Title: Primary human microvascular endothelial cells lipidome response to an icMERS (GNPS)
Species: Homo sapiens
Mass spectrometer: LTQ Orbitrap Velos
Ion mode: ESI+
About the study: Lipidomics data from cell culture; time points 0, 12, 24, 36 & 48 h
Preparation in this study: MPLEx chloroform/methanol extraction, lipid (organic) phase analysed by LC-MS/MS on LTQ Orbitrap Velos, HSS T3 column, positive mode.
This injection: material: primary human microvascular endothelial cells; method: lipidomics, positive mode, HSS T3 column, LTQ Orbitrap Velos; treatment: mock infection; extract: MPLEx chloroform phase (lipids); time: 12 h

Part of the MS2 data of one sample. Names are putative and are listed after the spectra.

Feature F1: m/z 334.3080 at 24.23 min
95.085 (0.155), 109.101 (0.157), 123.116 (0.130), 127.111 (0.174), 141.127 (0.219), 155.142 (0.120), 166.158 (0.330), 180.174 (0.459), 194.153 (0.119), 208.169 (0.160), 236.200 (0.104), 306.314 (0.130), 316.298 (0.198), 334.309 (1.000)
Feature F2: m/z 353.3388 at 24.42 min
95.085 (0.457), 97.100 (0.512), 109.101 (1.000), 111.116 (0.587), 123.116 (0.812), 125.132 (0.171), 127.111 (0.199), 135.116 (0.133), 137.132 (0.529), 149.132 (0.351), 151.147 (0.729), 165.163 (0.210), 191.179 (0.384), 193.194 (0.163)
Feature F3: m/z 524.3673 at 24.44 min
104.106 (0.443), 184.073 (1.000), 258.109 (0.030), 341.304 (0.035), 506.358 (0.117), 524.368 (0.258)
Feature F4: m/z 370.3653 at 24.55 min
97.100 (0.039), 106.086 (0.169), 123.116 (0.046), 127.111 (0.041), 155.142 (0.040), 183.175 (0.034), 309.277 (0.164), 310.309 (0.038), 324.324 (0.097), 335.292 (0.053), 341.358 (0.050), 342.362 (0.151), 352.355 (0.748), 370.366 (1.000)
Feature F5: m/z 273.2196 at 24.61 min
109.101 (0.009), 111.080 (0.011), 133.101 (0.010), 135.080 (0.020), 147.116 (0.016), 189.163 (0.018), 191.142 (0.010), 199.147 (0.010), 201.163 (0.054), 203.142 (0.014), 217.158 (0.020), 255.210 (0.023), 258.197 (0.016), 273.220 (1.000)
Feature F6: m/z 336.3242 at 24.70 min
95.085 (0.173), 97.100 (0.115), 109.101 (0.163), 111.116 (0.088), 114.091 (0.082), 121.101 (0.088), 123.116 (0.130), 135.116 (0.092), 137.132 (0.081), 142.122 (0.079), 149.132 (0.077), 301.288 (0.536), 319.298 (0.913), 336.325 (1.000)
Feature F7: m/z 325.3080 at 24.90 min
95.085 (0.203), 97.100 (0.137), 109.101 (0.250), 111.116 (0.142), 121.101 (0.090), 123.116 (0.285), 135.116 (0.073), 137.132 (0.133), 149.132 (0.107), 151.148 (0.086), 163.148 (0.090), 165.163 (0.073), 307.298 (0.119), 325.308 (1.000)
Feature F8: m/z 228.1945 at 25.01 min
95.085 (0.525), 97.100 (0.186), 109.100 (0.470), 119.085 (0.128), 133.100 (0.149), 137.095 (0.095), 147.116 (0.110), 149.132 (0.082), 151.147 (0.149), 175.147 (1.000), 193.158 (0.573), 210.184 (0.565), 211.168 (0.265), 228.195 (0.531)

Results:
F1 (334.3080): Ion formula C22H40NO+; adduct and structure open.
Fragment ions: 95.085 C7H11+; 109.101 C8H13+; 123.116 C9H15+; 127.111 C8H15O+; 141.127 C9H17O+; 155.142 C10H19O+; 166.158 C11H20N+; 180.174 C12H22N+; 194.153 C12H20NO+; 208.169 C13H22NO+; 236.200 C15H26NO+; 306.314 C21H40N+; 316.298 C22H38N+; 334.309 C22H40NO+ precursor
F2 (353.3388): C23H45O2+; most likely C23H44O2 as [M+H]+. No structure assigned.
Fragment ions: 95.085 C7H11+; 97.100 C7H13+; 109.101 C8H13+; 111.116 C8H15+; 123.116 C9H15+; 125.132 C9H17+; 127.111 C8H15O+; 135.116 C10H15+; 137.132 C10H17+; 149.132 C11H17+; 151.147 C11H19+; 165.163 C12H21+; 191.179 C14H23+; 193.194 C14H25+
F3 (524.3673): Lipid: LPC 18:0 (C26H54NO7P, [M+H]+).
Fragment ions: 104.106 C5H14NO+; 184.073 C5H15NO4P+; 506.358 C26H53NO6P+; 524.368 C26H55NO7P+ precursor
F4 (370.3653): Ion formula C23H48NO2+; adduct and structure open.
Fragment ions: 97.100 C7H13+; 106.086 C4H12NO2+; 123.116 C9H15+; 127.111 C8H15O+; 155.142 C10H19O+; 310.309 C20H40NO+; 324.324 C21H42NO+; 352.355 C23H46NO+; 370.366 C23H48NO2+ precursor
F5 (273.2196): Ion formula C19H29O+; adduct and structure open.
Fragment ions: 109.101 C8H13+; 111.080 C7H11O+; 133.101 C10H13+; 135.080 C9H11O+; 147.116 C11H15+; 189.163 C14H21+; 191.142 C13H19O+; 199.147 C15H19+; 201.163 C15H21+; 203.142 C14H19O+; 217.158 C15H21O+; 255.210 C19H27+; 258.197 C18H26O+•; 273.220 C19H29O+ precursor
F6 (336.3242): Ion formula C22H42NO+; adduct and structure open.
Fragment ions: 95.085 C7H11+; 97.100 C7H13+; 109.101 C8H13+; 111.116 C8H15+; 114.091 C6H12NO+; 121.101 C9H13+; 123.116 C9H15+; 135.116 C10H15+; 137.132 C10H17+; 142.122 C8H16NO+; 149.132 C11H17+; 301.288 C22H37+; 319.298 C22H39O+; 336.325 C22H42NO+ precursor
F7 (325.3080): C21H41O2+; most likely C21H40O2 as [M+H]+. No structure assigned.
Fragment ions: 95.085 C7H11+; 97.100 C7H13+; 109.101 C8H13+; 111.116 C8H15+; 121.101 C9H13+; 123.116 C9H15+; 135.116 C10H15+; 137.132 C10H17+; 149.132 C11H17+; 151.148 C11H19+; 163.148 C12H19+; 165.163 C12H21+; 307.298 C21H39O+; 325.308 C21H41O2+ precursor
F8 (228.1945): Ion formula C13H26NO2+; adduct and structure open. Likely class: Fatty Acyls.
Fragment ions: 95.085 C7H11+; 97.100 C7H13+; 109.100 C8H13+; 119.085 C9H11+; 133.100 C10H13+; 147.116 C11H15+; 149.132 C11H17+; 151.147 C11H19+; 175.147 C13H19+; 193.158 C13H21O+; 210.184 C13H24NO+; 211.168 C13H23O2+; 228.195 C13H26NO2+ precursor
